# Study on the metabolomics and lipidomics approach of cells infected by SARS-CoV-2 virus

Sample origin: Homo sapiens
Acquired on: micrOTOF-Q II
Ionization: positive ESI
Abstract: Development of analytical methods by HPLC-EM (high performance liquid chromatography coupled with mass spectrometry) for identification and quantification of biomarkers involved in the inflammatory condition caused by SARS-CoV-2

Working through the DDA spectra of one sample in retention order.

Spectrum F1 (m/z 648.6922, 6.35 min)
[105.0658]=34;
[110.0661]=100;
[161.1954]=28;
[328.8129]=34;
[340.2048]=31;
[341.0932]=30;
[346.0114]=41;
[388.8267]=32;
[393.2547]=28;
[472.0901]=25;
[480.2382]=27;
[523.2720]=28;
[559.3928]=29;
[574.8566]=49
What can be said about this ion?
No confident match or formula.

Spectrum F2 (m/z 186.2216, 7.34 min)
[99.0427]=5;
[117.0755]=5;
[128.1351]=9;
[130.1573]=100 C8H20N+ loss of C4H8;
[131.1651]=18
Identity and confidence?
Ion formula C12H28N+; adduct and structure open. Likely class: Organonitrogen compounds. Estimated probability 0.92.

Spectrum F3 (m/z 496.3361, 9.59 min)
[98.9820]=22;
[104.1069]=13 C5H14NO+;
[124.9986]=72 C2H6O4P+;
[135.1112]=2;
[143.0587]=2;
[168.8681]=3;
[184.0777]=15;
[299.2310]=2;
[311.2555]=2;
[313.2713]=10 C19H37O3+;
[478.3272]=10 C24H49NO6P+ loss of H2O;
[479.3295]=8;
[494.3300]=4;
[496.3362]=100 C24H51NO7P+ (precursor)
Identity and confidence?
Ion formula C24H51NO7P+; adduct and structure open. Likely class: Glycerophospholipids. Estimated probability 0.98.

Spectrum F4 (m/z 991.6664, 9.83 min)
[104.1048]=90;
[105.1071]=10;
[184.0728]=7 C5H15NO4P+;
[313.2711]=4 C19H37O3+;
[478.3274]=14;
[479.3305]=10;
[496.3372]=100;
[497.3408]=53;
[498.3429]=10;
[991.6678]=74 C48H101N2O14P2+ (precursor)
What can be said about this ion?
Ion formula C48H101N2O14P2+; adduct and structure open. Likely class: Glycerophospholipids. Estimated probability 0.98.

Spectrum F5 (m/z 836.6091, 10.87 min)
[104.1049]=26;
[119.0822]=8;
[125.0051]=26;
[151.0700]=12;
[184.0732]=19 C5H15NO4P+;
[397.2293]=9;
[399.2341]=6;
[433.3380]=7;
[577.5111]=15;
[592.3120]=8;
[782.5594]=18 C48H79O6P+•;
[819.4960]=6;
[834.4281]=7;
[836.6081]=100 C48H87NO8P+ (precursor)
What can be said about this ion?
Level 3: PC 40:5 | C48H86NO8P | [M+H]+.
